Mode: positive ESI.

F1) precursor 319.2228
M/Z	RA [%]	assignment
84.081	91	C5H10N+
130.086	77	C6H12NO2+ (C9H19NO3 lost)
130.123	6	C7H16NO+ (C8H15NO4 lost)
172.133	9	C9H18NO2+ (C6H13NO3 lost)
190.144	14	C9H20NO3+ (C6H11NO2 lost)
196.170	7	C12H22NO+ (C3H9NO4 lost)
212.201	6	C13H26NO+ (C2H5NO4 lost)
259.202	23	C13H27N2O3+ (C2H4O2 lost)
301.212	7	C15H29N2O4+ (H2O lost)
319.223	100	C15H31N2O5+ (precursor)
Annotation?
Likely formula C15H30N2O5 ([M+H]+, ion C15H31N2O5+). (p = 0.99). It comes off at 2.5 min.

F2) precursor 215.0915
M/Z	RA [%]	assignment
87.045	21	C4H7O2+ (C6H8O3 lost)
105.070	22	C8H9+ (C2H6O5 lost)
109.065	34	C7H9O+ (C3H6O4 lost)
115.039	51	C5H7O3+ (C5H8O2 lost)
123.081	43	C8H11O+ (C2H4O4 lost)
137.060	25	C8H9O2+ (C2H6O3 lost)
151.075	100	C9H11O2+ (CH2O2 + H2O lost)
155.070	26	C8H11O3+ (C2H4O2 lost)
169.086	24	C9H13O3+ (CH2O2 lost)
179.070	24	C10H11O3+ (2 H2O lost)
What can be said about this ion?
Ion formula probably C10H15O5+. Another ion of the same compound would help confirm this. (p = 0.87). It comes off at 2.5 min.

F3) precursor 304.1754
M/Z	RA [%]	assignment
85.029	61	C4H5O2+
97.065	5	C6H9O+
107.050	18	C7H7O+ (C7H19NO5 lost)
125.060	45	C7H9O2+ (C7H17NO4 lost)
143.070	54	C7H11O3+ (C7H15NO3 lost)
144.102	5	C7H14NO2+ (C7H12O4 lost)
161.081	15	C7H13O4+ (C7H13NO2 lost)
227.091	10	C11H15O5+ (C3H11NO lost)
245.102	23	C11H17O6+ (C3H9N lost)
304.175	100	C14H26NO6+ (precursor)
Best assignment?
[M+H]+ of CAR 7:1;O2, C14H25NO6 (rule-based lipid annotation). Only the carbons, unsaturation and extra oxygens of the chain are known. It comes off at 2.6 min.

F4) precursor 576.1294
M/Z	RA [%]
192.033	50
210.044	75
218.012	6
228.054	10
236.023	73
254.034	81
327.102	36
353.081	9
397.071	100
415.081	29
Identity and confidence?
No confident match or formula. It comes off at 2.6 min.

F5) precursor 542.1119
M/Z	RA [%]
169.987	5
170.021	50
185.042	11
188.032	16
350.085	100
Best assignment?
Unassigned. It comes off at 2.7 min.

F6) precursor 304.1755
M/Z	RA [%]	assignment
85.029	58	C4H5O2+
97.065	5	C6H9O+
115.076	3	C6H11O2+ (C8H15NO4 lost)
125.060	46	C7H9O2+ (C7H17NO4 lost)
143.070	51	C7H11O3+ (C7H15NO3 lost)
144.102	5	C7H14NO2+ (C7H12O4 lost)
161.081	11	C7H13O4+ (C7H13NO2 lost)
227.091	8	C11H15O5+ (C3H11NO lost)
245.102	24	C11H17O6+ (C3H9N lost)
304.176	100	C14H26NO6+ (precursor)
Which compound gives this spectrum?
Fragments are those of a acylcarnitine. Mass fits CAR 7:1;O2, C14H25NO6, as [M+H]+. It comes off at 2.7 min.

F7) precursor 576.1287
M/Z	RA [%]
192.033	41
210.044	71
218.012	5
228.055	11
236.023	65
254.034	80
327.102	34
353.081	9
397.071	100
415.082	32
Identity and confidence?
Unknown. It comes off at 2.7 min.

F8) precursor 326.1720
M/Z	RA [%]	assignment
110.072	13	C5H8N3+
112.087	10	C5H10N3+
150.055	61	C8H8NO2+ (C7H16N2O3 lost)
156.077	14	C6H10N3O2+ (C9H14O3 lost)
213.124	10	C10H17N2O3+ (C5H7NO2 lost)
233.037	13
261.032	11
308.027	18
309.145	11	C15H21N2O5+ (NH3 lost)
326.171	100	C15H24N3O5+ (precursor)
Identity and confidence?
Likely formula C15H23N3O5 ([M+H]+, ion C15H24N3O5+). (p = 0.95). It comes off at 2.7 min.
Chance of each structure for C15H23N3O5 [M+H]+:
- O=C(O)CCCCCCCC(=O)NC(Cc1cnc[nH]1)C(=O)O (in silico) (0.12)
- O=C(O)C1CCCN1C(=O)C1CCCN1C(=O)C1CC(O)CN1 (0.03)
- none of these (0.85)

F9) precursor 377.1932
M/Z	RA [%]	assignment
86.097	10	C5H12N+
99.045	11	C5H7O2+
117.055	21	C5H9O3+
130.050	11	C5H8NO3+
188.092	14	C8H14NO4+ (C8H15NO4 lost)
200.092	11	C9H14NO4+ (C7H15NO4 lost)
218.103	100	C9H16NO5+ (C7H13NO3 lost)
233.150	8	C10H21N2O4+ (C6H8O4 lost)
331.187	26	C15H27N2O6+ (CH2O2 lost)
377.192	19	C16H29N2O8+ (precursor)
What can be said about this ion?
Likely formula C16H28N2O8 ([M+H]+, ion C16H29N2O8+). Class: Carboxylic acids and derivatives. (p = 0.97). It comes off at 2.7 min.

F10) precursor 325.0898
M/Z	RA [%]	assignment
85.029	2	C4H5O2+
96.045	2
163.037	38	C7H8NaO3+ (C6H10O5 lost)
185.042	18	C6H10NaO5+ (C7H8O3 lost)
203.053	8	C6H12NaO6+ (C7H6O2 lost)
237.158	4
281.099	2	C12H18NaO6+ (CO2 lost)
325.090	100	C13H18NaO8+ (precursor)
Identity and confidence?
Likely formula C13H18O8 ([M+Na]+, ion C13H18NaO8+). (p = 0.99). It comes off at 2.8 min.

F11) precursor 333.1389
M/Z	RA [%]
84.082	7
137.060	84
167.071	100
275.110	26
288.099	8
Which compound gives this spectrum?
Unassigned. It comes off at 2.9 min.

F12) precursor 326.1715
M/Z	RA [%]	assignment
110.072	7	C5H8N3+
262.155	7	C14H20N3O2+ (CH2O2 + H2O lost)
265.155	6	C14H21N2O3+ (CH3NO2 lost)
266.150	34	C13H20N3O3+ (C2H4O2 lost)
280.166	100	C14H22N3O3+ (CH2O2 lost)
326.171	81	C15H24N3O5+ (precursor)
Which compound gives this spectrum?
Likely formula C15H23N3O5 ([M+H]+, ion C15H24N3O5+). (p = 0.89). It comes off at 2.9 min.
Chance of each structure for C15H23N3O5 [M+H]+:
- O=C(O)CCCCCCCC(=O)NC(Cc1cnc[nH]1)C(=O)O (in silico) (0.15)
- none of these (0.85)

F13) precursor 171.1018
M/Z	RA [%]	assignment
79.055	27	C6H7+ (C3H8O3 lost)
93.070	64	C7H9+ (C2H6O3 lost)
99.045	89	C5H7O2+ (C4H8O lost)
101.024	33	C4H5O3+ (C5H10 lost)
107.086	59	C8H11+ (CH2O2 + H2O lost)
111.044	76	C6H7O2+ (C3H8O lost)
125.096	100	C8H13O+ (CH2O2 lost)
135.081	43	C9H11O+ (2 H2O lost)
139.039	26
153.091	71	C9H13O2+ (H2O lost)
What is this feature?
Ion formula C9H15O3+; adduct and structure open. (p = 1.00). It comes off at 2.9 min.

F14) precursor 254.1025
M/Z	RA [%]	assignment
76.040	10	C2H6NO2+ (C10H10O3 lost)
137.060	100	C8H9O2+ (C4H7NO3 lost)
179.070	29	C10H11O3+ (C2H5NO2 lost)
What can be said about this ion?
Likely formula C12H15NO5 ([M+H]+, ion C12H16NO5+). Class: Carboxylic acids and derivatives. (p = 0.98). It comes off at 3.0 min.
Chance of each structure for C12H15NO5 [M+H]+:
- 2-[3-(4-hydroxy-3-methoxyphenyl)propanoylamino]acetic acid, COc1cc(CCC(=O)NCC(=O)O)ccc1O (in silico) (0.15)
- none of these (0.85)

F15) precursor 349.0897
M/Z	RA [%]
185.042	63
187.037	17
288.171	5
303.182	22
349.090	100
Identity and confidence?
No annotation. It comes off at 3.0 min.

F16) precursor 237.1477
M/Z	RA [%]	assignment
79.055	38	C6H7+ (C8H14O3 lost)
91.055	33	C7H7+ (C7H14O3 lost)
93.070	47	C7H9+ (C7H12O3 lost)
103.039	41	C4H7O3+ (C10H14 lost)
107.086	33	C8H11+ (C6H10O3 lost)
121.065	100	C8H9O+ (C6H12O2 lost)
135.081	70	C9H11O+ (C5H10O2 lost)
163.076	35	C10H11O2+ (C4H10O lost)
173.063	63
201.127	32	C14H17O+ (2 H2O lost)
What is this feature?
Ion formula C14H21O3+; adduct and structure open. (p = 1.00). It comes off at 3.0 min.

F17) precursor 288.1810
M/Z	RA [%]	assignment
88.040	8	C3H6NO2+
101.060	9	C5H9O2+ (C9H17NO3 lost)
112.076	30	C6H10NO+ (C8H16O4 lost)
140.071	19	C7H10NO2+ (C7H16O3 lost)
156.066	19	C7H10NO3+ (C7H16O2 lost)
174.076	48	C7H12NO4+ (C7H14O lost)
206.154	14	C13H20NO+ (CH6O4 lost)
234.149	11	C14H20NO2+ (3 H2O lost)
252.159	12	C14H22NO3+ (2 H2O lost)
288.181	100	C14H26NO5+ (precursor)
What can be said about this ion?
Likely formula C14H25NO5 ([M+H]+, ion C14H26NO5+). (p = 0.92). It comes off at 3.1 min.

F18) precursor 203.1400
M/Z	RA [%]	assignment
81.071	22	C6H9+ (C3H10N2O3 lost)
83.050	18	C5H7O+ (C4H12N2O2 lost)
83.086	19	C6H11+ (C3H8N2O3 lost)
85.040	47	C3H5N2O+ (C6H14O2 lost)
89.035	48	C2H5N2O2+ (C7H14O lost)
107.086	39	C8H11+ (CH8N2O3 lost)
125.096	70	C8H13O+ (CH6N2O2 lost)
142.123	100	C8H16NO+ (CH3NO2 lost)
185.129	19	C9H17N2O2+ (H2O lost)
203.140	75	C9H19N2O3+ (precursor)
Annotation?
Ion formula C9H19N2O3+; adduct and structure open. (p = 1.00). It comes off at 3.1 min.

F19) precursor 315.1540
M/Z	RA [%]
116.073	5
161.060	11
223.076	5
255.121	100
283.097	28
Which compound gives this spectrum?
Unassigned. It comes off at 3.1 min.

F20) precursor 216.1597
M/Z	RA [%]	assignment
81.071	9	C6H9+ (C5H13NO3 lost)
84.045	11	C4H6NO+ (C7H16O2 lost)
86.061	16	C4H8NO+ (C7H14O2 lost)
87.045	9	C4H7O2+ (C7H15NO lost)
95.086	11	C7H11+ (C4H11NO3 lost)
166.123	8	C10H16NO+ (CH6O2 lost)
180.138	29	C11H18NO+ (2 H2O lost)
184.133	16	C10H18NO2+ (CH4O lost)
198.149	95	C11H20NO2+ (H2O lost)
216.160	100	C11H22NO3+ (precursor)
Identity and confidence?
Likely formula C11H21NO3 ([M+H]+, ion C11H22NO3+). (p = 0.89). It comes off at 3.1 min.

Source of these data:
Sample origin: Mus musculus
MS platform: Q Exactive
Preparation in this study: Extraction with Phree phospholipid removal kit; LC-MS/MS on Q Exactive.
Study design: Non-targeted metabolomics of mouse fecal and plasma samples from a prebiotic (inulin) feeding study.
Treatment: inulin prebiotic
Extract: Phree phospholipid removal kit
Dataset: Plasma and Fecal Samples
MassIVE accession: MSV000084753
